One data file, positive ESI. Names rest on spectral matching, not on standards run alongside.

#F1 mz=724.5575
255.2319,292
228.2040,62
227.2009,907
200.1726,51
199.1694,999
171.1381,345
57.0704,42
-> Likely formula C38H74O11 ([M+NH4]+, ion C38H78NO11+). Likely class: Glycerolipids. Observed at 7.5 min.
Peaks:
- 255.2319 C16H31O2+
- 227.2009 C14H27O2+
- 199.1694 C12H23O2+
- 171.1381 C10H19O2+
- 57.0704 C4H9+
Ranked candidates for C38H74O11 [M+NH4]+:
- CCCCCCCCCCCC(=O)OCCOCCOCCOCCOCCOCCOCCOCCOC(=O)CCCCCCCCC, p=0.48
- CCCCCCCCCCCCCC(=O)OCCOCCOCCOCCOCCOCCOCCOCCOC(=O)CCCCCCC (in silico), p=0.06
- none of these, p=0.46

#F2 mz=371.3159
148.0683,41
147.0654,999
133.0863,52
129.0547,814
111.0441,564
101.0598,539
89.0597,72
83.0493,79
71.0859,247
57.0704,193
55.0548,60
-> C22H42O4, seen as [M+H]+. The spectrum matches Di(2-ethylhexyl) adipate, CCCCC(CC)COC(=O)CCCCC(=O)OCC(CC)CCCC (MSI level 2). Class: Lipids and lipid-like molecules / Fatty Acyls. Observed at 7.3 min.
Peaks:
- 147.0654 C6H11O4+
- 129.0547 C6H9O3+
- 111.0441 C6H7O2+
- 101.0598 C5H9O2+
- 83.0493 C5H7O+
- 71.0859 C5H11+
- 57.0704 C4H9+ (*CCCC)
- 55.0548 C4H7+

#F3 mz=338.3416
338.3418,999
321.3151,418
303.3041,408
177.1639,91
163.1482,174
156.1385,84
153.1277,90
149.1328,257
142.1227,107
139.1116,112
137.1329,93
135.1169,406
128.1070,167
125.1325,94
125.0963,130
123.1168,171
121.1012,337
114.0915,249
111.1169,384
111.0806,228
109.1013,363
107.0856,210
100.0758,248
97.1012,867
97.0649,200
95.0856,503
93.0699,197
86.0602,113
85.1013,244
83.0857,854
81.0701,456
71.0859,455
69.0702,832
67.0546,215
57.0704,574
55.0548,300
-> Lipid FA 22:1 amide (C22H43NO, [M+H]+), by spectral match. (fatty acid amide). Observed at 7.1 min.
Peaks:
- 338.3418 C22H44NO+ precursor
- 321.3151 C22H41O+
- 303.3041 C22H39+
- 177.1639 C13H21+
- 163.1482 C12H19+
- 156.1385 C9H18NO+
- 149.1328 C11H17+
- 142.1227 C8H16NO+
- 139.1116 C9H15O+
- 137.1329 C10H17+
- 135.1169 C10H15+
- 128.1070 C7H14NO+
- 125.1325 C9H17+
- 125.0963 C8H13O+
- 123.1168 C9H15+
- 121.1012 C9H13+
- 114.0915 C6H12NO+
- 111.1169 C8H15+
- 111.0806 C7H11O+
- 109.1013 C8H13+
- 107.0856 C8H11+
- 100.0758 C5H10NO+
- 97.1012 C7H13+
- 97.0649 C6H9O+
- 95.0856 C7H11+
- 93.0699 C7H9+
- 86.0602 C4H8NO+
- 85.1013 C6H13+
- 83.0857 C6H11+
- 81.0701 C6H9+
- 71.0859 C5H11+
- 69.0702 C5H9+
- 67.0546 C5H7+
- 57.0704 C4H9+
- 55.0548 C4H7+

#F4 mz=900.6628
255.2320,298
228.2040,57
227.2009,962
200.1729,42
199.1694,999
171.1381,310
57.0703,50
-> Likely formula C46H90O15 ([M+NH4]+, ion C46H94NO15+). Likely class: Glycerolipids. Observed at 7.3 min.
Peaks:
- 255.2320 C16H31O2+
- 227.2009 C14H27O2+
- 199.1694 C12H23O2+
- 171.1381 C10H19O2+
- 57.0703 C4H9+
Ranked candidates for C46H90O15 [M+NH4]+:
- CCCCCCCCCCCC(=O)OCCOCCOCCOCCOCCOCCOCCOCCOCCOCCOCCOCCOC(=O)CCCCCCCCC, p=0.48
- CCCCCCCCCCCCCC(=O)OCCOCCOCCOCCOCCOCCOCCOCCOCCOCCOCCOCCOC(=O)CCCCCCC (in silico), p=0.08
- none of these, p=0.44

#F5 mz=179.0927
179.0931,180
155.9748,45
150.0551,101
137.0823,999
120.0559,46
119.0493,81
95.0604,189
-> Ion formula C8H11N4O+; adduct and structure open. Observed at 7.5 min.
Peaks:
- 179.0931 C8H11N4O+ precursor
- 137.0823 C6H9N4+
- 120.0559 C6H6N3+
- 95.0604 C5H7N2+

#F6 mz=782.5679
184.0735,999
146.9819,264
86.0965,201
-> Ion formula C42H82NNaO8P+; adduct and structure open. Likely class: Glycerophospholipids. Observed at 7.4 min.
Peaks:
- 146.9819 C2H5NaO4P+
- 86.0965 C5H12N+

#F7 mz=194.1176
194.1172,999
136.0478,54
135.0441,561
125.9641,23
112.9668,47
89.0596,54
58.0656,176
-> Ion formula C11H16NO2+; adduct and structure open. Observed at 7.4 min.
Peaks:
- 194.1172 C11H16NO2+ precursor
- 135.0441 C8H7O2+
- 58.0656 C3H8N+
Ranked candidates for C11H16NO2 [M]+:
- (4-carboxyphenyl)methyl-trimethylazanium, C[N+](C)(C)Cc1ccc(C(=O)O)cc1, p=0.36
- none of these, p=0.64

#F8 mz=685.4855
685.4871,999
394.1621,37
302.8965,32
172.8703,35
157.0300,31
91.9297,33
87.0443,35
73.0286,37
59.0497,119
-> Likely formula C36H70O10 ([M+Na]+, ion C36H70NaO10+). Likely class: Fatty Acyls. This ion alone may not settle the call. Observed at 7.5 min.
Peaks:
- 685.4871 C36H70NaO10+ precursor
- 87.0443 C4H7O2+
- 73.0286 C3H5O2+
- 59.0497 C3H7O+

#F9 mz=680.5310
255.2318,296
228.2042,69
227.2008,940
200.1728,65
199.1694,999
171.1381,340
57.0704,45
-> Likely formula C36H70O10 ([M+NH4]+, ion C36H74NO10+). Likely class: Fatty Acyls. Observed at 7.5 min.
Peaks:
- 255.2318 C16H31O2+
- 227.2008 C14H27O2+
- 199.1694 C12H23O2+
- 171.1381 C10H19O2+
- 57.0704 C4H9+
Ranked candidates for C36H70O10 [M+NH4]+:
- CCCCCCCCCCCC(=O)OCCOCCOCCOCCOCCOCCOCCOC(=O)CCCCCCCCC, p=0.50
- CCCCCCCCCCCCCC(=O)OCCOCCOCCOCCOCCOCCOCCOC(=O)CCCCCCC (in silico), p=0.06
- none of these, p=0.44

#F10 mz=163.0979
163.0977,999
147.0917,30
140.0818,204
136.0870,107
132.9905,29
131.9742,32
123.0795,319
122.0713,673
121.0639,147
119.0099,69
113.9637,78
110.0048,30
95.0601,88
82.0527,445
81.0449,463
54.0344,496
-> Ion formula C8H11N4+; adduct and structure open. Observed at 7.5 min.
Peaks:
- 163.0977 C8H11N4+ precursor
- 136.0870 C7H10N3+
- 123.0795 C6H9N3+•
- 122.0713 C6H8N3+
- 121.0639 C6H7N3+•
- 95.0601 C5H7N2+
- 81.0449 C4H5N2+
- 54.0344 C3H4N+

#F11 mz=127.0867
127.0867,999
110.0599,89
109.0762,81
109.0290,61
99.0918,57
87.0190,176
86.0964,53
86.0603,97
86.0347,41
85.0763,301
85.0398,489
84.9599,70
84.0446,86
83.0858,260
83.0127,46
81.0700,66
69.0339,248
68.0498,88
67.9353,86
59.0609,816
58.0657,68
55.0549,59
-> Ion formula C6H11N2O+; adduct and structure open. Observed at 7.3 min.
Peaks:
- 127.0867 C6H11N2O+ precursor
- 110.0599 C6H8NO+
- 109.0762 C6H9N2+
- 99.0918 C5H11N2+
- 86.0603 C4H8NO+
- 85.0763 C4H9N2+
- 85.0398 C3H5N2O+
- 84.0446 C4H6NO+
- 69.0339 C4H5O+
- 68.0498 C4H6N+
- 59.0609 C2H7N2+
- 58.0657 C3H8N+
- 55.0549 C4H7+

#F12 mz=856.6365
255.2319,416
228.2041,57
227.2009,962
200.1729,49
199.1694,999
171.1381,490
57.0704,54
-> Likely formula C44H86O14 ([M+NH4]+, ion C44H90NO14+). Observed at 7.4 min.
Peaks:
- 255.2319 C16H31O2+
- 227.2009 C14H27O2+
- 199.1694 C12H23O2+
- 171.1381 C10H19O2+
- 57.0704 C4H9+
Ranked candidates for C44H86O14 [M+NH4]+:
- CCCCCCCCCCCC(=O)OCCOCCOCCOCCOCCOCCOCCOCCOCCOCCOCCOC(=O)CCCCCCCCC, p=0.25
- CCCCCCCCCCCCCC(=O)OCCOCCOCCOCCOCCOCCOCCOCCOCCOCCOCCOC(=O)CCCCCCC (in silico), p=0.16
- none of these, p=0.59

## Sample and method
Source given for the study: Homo sapiens
Acquired on: Q Exactive
Preparation in this study: DDA LC-MS/MS on Q Exactive; plasma (NIST SRM 1950) alone or spiked with PEG or swab extract.
Study design: Evaluation dataset for a computational Kendrick mass filter that removes oligomer (polymer) ions from mass spectra. Runs include plasma reference material, plasma spiked with polyethylene glycol or swab extract, and the polymer and swab extract alone.
This injection: method: DDA, Q Exactive
Dataset: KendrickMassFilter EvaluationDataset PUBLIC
